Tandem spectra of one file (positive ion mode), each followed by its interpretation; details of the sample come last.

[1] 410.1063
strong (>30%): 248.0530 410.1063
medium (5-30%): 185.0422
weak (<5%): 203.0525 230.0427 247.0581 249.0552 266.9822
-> Composition C16H21NNaO10+; not identified further. May be an in-source fragment. Estimated probability 0.98. RT = 1.9 min.
Fragment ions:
- m/z 410.1063 C16H21NNaO10+ (precursor)
- m/z 248.0530 C10H11NNaO5+
- m/z 247.0581 C11H12NaO5+
- m/z 230.0427 C10H9NNaO4+
- m/z 203.0525 C6H12NaO6+
- m/z 185.0422 C6H10NaO5+

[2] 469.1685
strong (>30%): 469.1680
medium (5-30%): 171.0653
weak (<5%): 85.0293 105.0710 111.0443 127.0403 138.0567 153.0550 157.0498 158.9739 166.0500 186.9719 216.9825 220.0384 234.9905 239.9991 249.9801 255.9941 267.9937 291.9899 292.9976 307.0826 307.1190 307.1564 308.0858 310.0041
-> Likely formula C20H30O11 ([M+Na]+, ion C20H30NaO11+). Class: Organooxygen compounds. Another ion of the same compound would help confirm this. Estimated probability 0.93. RT = 2.1 min.
Fragment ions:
- m/z 469.1680 C20H30NaO11+ (precursor)
- m/z 307.1190 C16H19O6+
- m/z 216.9825 C3H5O11+
- m/z 186.9719 C2H3O10+
- m/z 171.0653 C8H11O4+
- m/z 157.0498 C7H9O4+
- m/z 153.0550 C8H9O3+
- m/z 111.0443 C6H7O2+
- m/z 85.0293 C4H5O2+

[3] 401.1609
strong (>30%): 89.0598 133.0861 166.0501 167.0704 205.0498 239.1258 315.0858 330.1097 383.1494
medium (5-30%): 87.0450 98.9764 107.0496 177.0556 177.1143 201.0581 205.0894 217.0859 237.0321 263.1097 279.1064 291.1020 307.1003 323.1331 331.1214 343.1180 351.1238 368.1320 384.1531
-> Composition C22H25O7+; not identified further. Estimated probability 1.00. RT = 2.1 min.
Fragment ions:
- m/z 383.1494 C22H23O6+
- m/z 351.1238 C21H19O5+
- m/z 343.1180 C19H19O6+
- m/z 330.1097 C18H18O6+•
- m/z 315.0858 C17H15O6+
- m/z 291.1020 C19H15O3+
- m/z 217.0859 C13H13O3+
- m/z 205.0498 C11H9O4+
- m/z 177.0556 C10H9O3+
- m/z 167.0704 C9H11O3+
- m/z 133.0861 C6H13O3+
- m/z 107.0496 C7H7O+
- m/z 89.0598 C4H9O2+
- m/z 87.0450 C4H7O2+
Ranked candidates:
- syringaresinol, COc1cc(C2OCC3C(c4cc(OC)c(O)c(OC)c4)OCC23)cc(OC)c1O as [M+H-H2O]+: 0.28
- COc1cc(-c2oc(-c3cc(OC)c(O)c(OC)c3)c(C)c2C)cc(OC)c1O as [M+H]+: 0.04
- not listed: 0.68

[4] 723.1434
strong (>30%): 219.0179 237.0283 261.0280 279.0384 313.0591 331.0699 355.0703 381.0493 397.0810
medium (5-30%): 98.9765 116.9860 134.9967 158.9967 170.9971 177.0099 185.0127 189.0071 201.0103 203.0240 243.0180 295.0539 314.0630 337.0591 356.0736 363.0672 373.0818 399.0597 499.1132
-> Unknown. RT = 2.2 min

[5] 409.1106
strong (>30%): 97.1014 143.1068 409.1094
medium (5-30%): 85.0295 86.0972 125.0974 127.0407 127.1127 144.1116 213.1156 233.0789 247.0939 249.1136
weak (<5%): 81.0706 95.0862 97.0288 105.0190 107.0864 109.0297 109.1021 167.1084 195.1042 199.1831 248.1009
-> Likely formula C17H22O10 ([M+Na]+, ion C17H22NaO10+). Class: Organooxygen compounds. Another ion of the same compound would help confirm this. Estimated probability 0.93. RT = 2.3 min.
Fragment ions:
- m/z 409.1094 C17H22NaO10+ (precursor)
- m/z 249.1136 C14H17O4+
- m/z 247.0939 C12H16NaO4+
- m/z 233.0789 C11H14NaO4+
- m/z 143.1068 C8H15O2+
- m/z 127.1127 C8H15O+
- m/z 109.1021 C8H13+
- m/z 107.0864 C8H11+
- m/z 105.0190 C3H5O4+
- m/z 97.1014 C7H13+
- m/z 97.0288 C5H5O2+
- m/z 95.0862 C7H11+
- m/z 85.0295 C4H5O2+
- m/z 81.0706 C6H9+

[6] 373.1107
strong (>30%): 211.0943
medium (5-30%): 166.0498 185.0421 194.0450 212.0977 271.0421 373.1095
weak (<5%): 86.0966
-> Likely formula C14H22O10 ([M+Na]+, ion C14H22NaO10+). Another ion of the same compound would help confirm this. Estimated probability 0.90. RT = 2.3 min.
Fragment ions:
- m/z 373.1095 C14H22NaO10+ (precursor)
- m/z 271.0421 C9H12NaO8+
- m/z 211.0943 C9H16NaO4+
- m/z 185.0421 C6H10NaO5+

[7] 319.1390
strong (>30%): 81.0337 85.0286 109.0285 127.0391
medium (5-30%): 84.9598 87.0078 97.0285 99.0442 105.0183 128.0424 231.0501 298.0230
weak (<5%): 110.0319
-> Composition C14H23O8+; not identified further. Estimated probability 1.00. RT = 2.5 min.
Fragment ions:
- m/z 231.0501 C9H11O7+
- m/z 127.0391 C6H7O3+
- m/z 109.0285 C6H5O2+
- m/z 105.0183 C3H5O4+
- m/z 99.0442 C5H7O2+
- m/z 97.0285 C5H5O2+
- m/z 87.0078 C3H3O3+
- m/z 85.0286 C4H5O2+
- m/z 81.0337 C5H5O+

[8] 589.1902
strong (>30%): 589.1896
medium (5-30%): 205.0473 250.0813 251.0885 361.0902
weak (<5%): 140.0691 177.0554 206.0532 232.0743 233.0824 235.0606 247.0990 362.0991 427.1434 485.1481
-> Likely formula C27H34O13 ([M+Na]+, ion C27H34NaO13+). Estimated probability 0.99. RT = 2.5 min.
Fragment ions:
- m/z 589.1896 C27H34NaO13+ (precursor)
- m/z 361.0902 C16H18NaO8+
- m/z 251.0885 C11H16NaO5+
- m/z 250.0813 C11H15NaO5+•
- m/z 235.0606 C12H11O5+
- m/z 232.0743 C13H12O4+•
- m/z 205.0473 C9H10NaO4+
- m/z 177.0554 C10H9O3+
Ranked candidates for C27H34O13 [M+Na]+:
- COc1cc(C=CC(=O)OCC2OC(Oc3c(OC)cc(CC(O)CO)cc3OC)C(O)C(O)C2O)ccc1O (in silico): 0.14
- not listed: 0.86

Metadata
Organism: Zea mays with Bacillus subtilis
Instrument: Q-Exactive
Study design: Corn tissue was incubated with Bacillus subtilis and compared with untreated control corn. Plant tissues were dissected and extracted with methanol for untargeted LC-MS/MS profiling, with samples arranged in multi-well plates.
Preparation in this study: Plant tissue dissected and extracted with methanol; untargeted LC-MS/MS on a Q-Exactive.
Treatment: Bacillus subtilis inoculation
Extract: methanol
Material: corn plant tissue
Data set: Corn-Bacillus Interaction V
MassIVE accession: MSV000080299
